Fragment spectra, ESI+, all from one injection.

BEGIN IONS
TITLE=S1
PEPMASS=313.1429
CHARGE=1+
125.0597 13 C7H9O2+
149.0595 13 C9H9O2+
151.0388 100 C8H7O3+
209.1167 18 C12H17O3+
211.0751 39 C14H11O2+
225.0909 19 C15H13O2+
237.0906 29 C16H13O2+
249.0910 12 C17H13O2+
259.1111 13 C19H15O+
277.1212 27 C19H17O2+
END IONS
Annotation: Composition C19H21O4+; not identified further. Estimated probability 0.98. Retention 2.4 min.

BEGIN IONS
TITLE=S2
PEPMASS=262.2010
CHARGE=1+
109.1014 71 C8H13+
123.0805 19
127.1117 79 C8H15O+
151.1116 33 C10H15O+
169.1221 12 C10H17O2+
191.1427 21 C13H19O+
209.1533 70 C13H21O2+
210.1567 13
227.1638 100 C13H23O3+
228.1672 18
END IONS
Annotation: Ion C13H28NO4+, likely [M+NH4]+ of C13H24O4; structure open. Estimated probability 0.99. Retention 2.5 min.
Possible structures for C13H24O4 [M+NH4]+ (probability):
- CC(=O)CCC(O)C1(C)CCC(C(C)(C)O)O1: 11%
- other: 89%

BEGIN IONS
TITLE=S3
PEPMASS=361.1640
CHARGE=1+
137.0596 8 C8H9O2+
161.0594 10 C10H9O2+
162.0673 16 C10H10O2+•
163.0751 12 C10H11O2+
167.0701 31 C9H11O3+
181.0493 100 C9H9O4+
181.0852 29 C10H13O3+
182.0528 12
189.0907 23 C12H13O2+
285.1115 10 C17H17O4+
END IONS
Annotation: Ion C20H25O6+, likely [M+H]+ of C20H24O6; structure open. Estimated probability 0.73. Retention 2.5 min.

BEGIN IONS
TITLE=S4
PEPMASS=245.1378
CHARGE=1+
83.0860 22 C6H11+
97.1015 79 C7H13+
107.0857 22 C8H11+
125.0961 100
126.0994 11
135.0803 10
171.1013 18 C9H15O3+
189.1118 87 C9H17O4+
227.1273 22 C12H19O4+
245.1378 77 precursor
END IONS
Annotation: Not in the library, but it fragments like Azelaic acid (O=C(O)CCCCCCCC(=O)O) offset by +56.0262 = +C3H4O. Formula C12H20O5, [M+H]+. The scaffold is a hypothesis. Retention 2.6 min.

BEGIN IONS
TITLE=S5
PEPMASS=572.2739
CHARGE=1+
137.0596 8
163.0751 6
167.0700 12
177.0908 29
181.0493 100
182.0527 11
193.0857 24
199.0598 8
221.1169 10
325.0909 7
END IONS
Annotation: Unknown. Retention 2.6 min.

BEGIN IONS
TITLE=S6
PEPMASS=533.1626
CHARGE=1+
133.1011 26
137.0960 12 C9H13O+
149.1323 4 C11H17+
181.0519 3
191.1428 14 C13H19O+
209.1532 9 C13H21O2+
267.1561 4 C13H24NaO4+
272.1085 4
365.0834 4 C15H18NaO9+
533.1624 100 precursor
END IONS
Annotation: Ion C24H30NaO12+, likely [M+Na]+ of C24H30O12; structure open. Likely class: Tannins. Estimated probability 0.95. Retention 2.6 min.

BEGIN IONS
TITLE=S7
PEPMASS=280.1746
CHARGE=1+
97.1015 31 C7H13+
99.0443 19 C5H7O2+
107.0857 11 C8H11+
125.0961 54
171.1014 15 C9H15O3+
189.1118 64 C9H17O4+
227.1273 100 C12H19O4+
228.1308 17
245.1376 82 C12H21O5+
246.1410 14
END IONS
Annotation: Ion C12H26NO6+, likely [M+NH4]+ of C12H22O6; structure open. Estimated probability 0.97. Retention 2.7 min.

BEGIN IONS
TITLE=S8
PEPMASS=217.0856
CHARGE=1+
124.0853 5
152.0786 5
156.0567 28 C11H8O+•
159.0802 7 C11H11O+
174.0673 7 C11H10O2+•
184.0517 6 C12H8O2+•
189.0907 17 C12H13O2+
201.0907 7
202.0621 18 C12H10O3+•
217.0857 100 precursor
END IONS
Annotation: Composition C13H13O3+; not identified further. Estimated probability 1.00. Retention 2.7 min.

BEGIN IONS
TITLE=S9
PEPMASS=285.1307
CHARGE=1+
97.0651 4 C6H9O+
99.0444 5 C5H7O2+
123.0804 4
125.0597 9 C7H9O2+
143.1065 4 C8H15O2+
209.1170 12 C12H17O3+
249.1480 4
251.1273 7
269.1378 8
285.1305 100 precursor
END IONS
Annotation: Ion C12H22NaO6+, likely [M+Na]+ of C12H22O6; structure open. Another ion of the same compound would help confirm this. Estimated probability 0.93. Retention 2.7 min.

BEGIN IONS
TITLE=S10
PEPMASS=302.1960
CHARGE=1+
97.0651 14 C6H9O+
99.0443 14 C5H7O2+
163.1115 14 C11H15O+
167.1064 22 C10H15O2+
209.1169 93 C12H17O3+
210.1203 15
231.1376 14 C15H19O2+
249.1482 56 C15H21O3+
267.1587 100 C15H23O4+
268.1621 21
END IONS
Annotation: Ion C15H28NO5+, likely [M+NH4]+ of C15H24O5; structure open. Estimated probability 0.98. Retention 2.8 min.

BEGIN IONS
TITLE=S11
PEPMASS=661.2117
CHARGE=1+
149.0596 6 C9H9O2+
151.0388 16 C8H7O3+
155.0701 4 C8H11O3+
177.0545 33 C10H9O3+
181.0493 100 C9H9O4+
182.0527 10
199.0598 6 C9H11O5+
273.1116 5 C16H17O4+
301.1064 7 C17H17O5+
325.0913 5 C15H17O8+
END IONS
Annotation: Composition C32H37O15+; not identified further. Estimated probability 0.98. Retention 2.8 min.

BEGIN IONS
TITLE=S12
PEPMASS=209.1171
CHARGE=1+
81.0340 45 C5H5O+
81.0704 48 C6H9+
93.0702 48 C7H9+
99.0444 100 C5H7O2+
107.0857 50 C8H11+
109.0650 51 C7H9O+
133.1011 51
145.1010 53 C11H13+
149.0596 52 C9H9O2+
163.1115 50 C11H15O+
END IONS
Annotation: Composition C12H17O3+; not identified further. Estimated probability 1.00. Retention 2.9 min.

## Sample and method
Source given for the study: drinking fountain
Mass spectrometer: Q Exactive
Preparation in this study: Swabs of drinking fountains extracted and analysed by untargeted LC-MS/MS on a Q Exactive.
Setting: public drinking fountain
Material: drinking fountain swab
Study: Wide MS Course Human Habitat Group 5
